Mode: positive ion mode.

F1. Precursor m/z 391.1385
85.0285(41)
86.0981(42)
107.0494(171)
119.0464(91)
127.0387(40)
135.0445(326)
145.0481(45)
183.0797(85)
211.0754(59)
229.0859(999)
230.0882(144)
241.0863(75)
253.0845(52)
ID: Level 3: C20H22O8 | [M+H]+ | Piceid or isomer | OCC1OC(Oc2cc(O)cc(C=Cc3ccc(O)cc3)c2)C(O)C(O)C1O Ambiguous: E-Resveratroloside (OCC1OC(Oc2ccc(C=Cc3cc(O)cc(O)c3)cc2)C(O)C(O)C1O) fits too. Compound class: Phenylpropanoids and polyketides / Stilbenes. It comes off at 4.1 min.
Fragment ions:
  253.0845 C16H13O3+
  229.0859 C14H13O3+
  211.0754 C14H11O2+
  183.0797 C13H11O+
  135.0445 C8H7O2+
  127.0387 C6H7O3+
  107.0494 C7H7O+
  85.0285 C4H5O2+

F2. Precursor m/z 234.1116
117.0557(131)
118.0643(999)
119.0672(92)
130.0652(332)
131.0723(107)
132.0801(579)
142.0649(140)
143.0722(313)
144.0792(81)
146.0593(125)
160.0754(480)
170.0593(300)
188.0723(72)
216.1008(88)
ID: Likely formula C13H15NO3 ([M+H]+, ion C13H16NO3+). Likely class: Indoles and derivatives. Estimated probability 1.00. It comes off at 4.2 min.
Fragment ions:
  216.1008 C13H14NO2+
  170.0593 C11H8NO+
  160.0754 C10H10NO+
  146.0593 C9H8NO+
  143.0722 C10H9N+•
  142.0649 C10H8N+
  132.0801 C9H10N+
  131.0723 C9H9N+•
  130.0652 C9H8N+
  118.0643 C8H8N+
Candidates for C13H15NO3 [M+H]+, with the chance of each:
  ethyl 2-hydroxy-3-(1H-indol-2-yl)propanoate, CCOC(=O)C(O)Cc1cc2ccccc2[nH]1, p=0.17
  ethyl 2-hydroxy-3-(1H-indol-3-yl)propanoate, CCOC(=O)C(O)Cc1c[nH]c2ccccc12 (in silico), p=0.12
  not listed, p=0.71

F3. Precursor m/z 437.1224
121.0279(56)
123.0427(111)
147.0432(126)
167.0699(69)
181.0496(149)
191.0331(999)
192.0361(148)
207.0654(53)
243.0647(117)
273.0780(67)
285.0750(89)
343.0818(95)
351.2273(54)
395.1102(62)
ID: Likely formula C24H20O8 ([M+H]+, ion C24H21O8+). Estimated probability 0.95. It comes off at 4.2 min.
Fragment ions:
  395.1102 C22H19O7+
  343.0818 C18H15O7+
  285.0750 C16H13O5+
  243.0647 C14H11O4+
  207.0654 C11H11O4+
  191.0331 C10H7O4+
  181.0496 C9H9O4+
  167.0699 C9H11O3+
  147.0432 C9H7O2+
  121.0279 C7H5O2+
Candidates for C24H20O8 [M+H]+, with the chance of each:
  O=C1CC(c2ccc(O)cc2)c2c(cc(O)c3c2OC(c2ccc(O)c(O)c2)C(O)C3)O1, p=0.13
  O=C1CC(c2ccc(O)cc2)c2c(O)cc3c(c2O1)CC(O)C(c1ccc(O)c(O)c1)O3 (in silico), p=0.05
  not listed, p=0.82

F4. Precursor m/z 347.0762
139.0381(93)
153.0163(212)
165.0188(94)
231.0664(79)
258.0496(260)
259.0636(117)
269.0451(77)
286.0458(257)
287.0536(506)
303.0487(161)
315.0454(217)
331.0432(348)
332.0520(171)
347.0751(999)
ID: Syringetin, COc1cc(-c2oc3cc(O)cc(O)c3c(=O)c2O)cc(OC)c1O or a close isomer (C17H14O8, [M+H]+). Likely class: Flavonoids. Estimated probability 0.98. It comes off at 4.1 min.
Fragment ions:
  347.0751 precursor
  332.0520 C16H12O8+•
  331.0432 C16H11O8+
  303.0487 C15H11O7+
  287.0536 C15H11O6+
  286.0458 C15H10O6+•
  269.0451 C15H9O5+
  139.0381 C7H7O3+
Candidates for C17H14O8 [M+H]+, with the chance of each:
  Syringetin, COc1cc(-c2oc3cc(O)cc(O)c3c(=O)c2O)cc(OC)c1O, p=0.22
  not listed, p=0.78

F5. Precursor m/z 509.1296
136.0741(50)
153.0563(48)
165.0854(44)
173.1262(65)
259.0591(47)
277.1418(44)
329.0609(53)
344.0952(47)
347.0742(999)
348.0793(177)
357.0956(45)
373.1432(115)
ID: The ion is C23H25O13+. Likely class: Flavonoids. Estimated probability 0.98. It comes off at 4.1 min.
Fragment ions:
  357.0956 C19H17O7+
  347.0742 C17H15O8+
  277.1418 C16H21O4+
  259.0591 C14H11O5+
Candidates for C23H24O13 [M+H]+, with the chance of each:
  Syringetin-3-O-glucoside, COc1cc(-c2oc3cc(O)cc(O)c3c(=O)c2OC2OC(CO)C(O)C(O)C2O)cc(OC)c1O, p=0.11
  not listed, p=0.89

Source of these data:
Source given for the study: food metagenome
Instrument: maXis
Material: food and beverage
Method: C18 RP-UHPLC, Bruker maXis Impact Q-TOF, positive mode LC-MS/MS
Extract: ethanol
Study: Global Foodomics dataset 3500
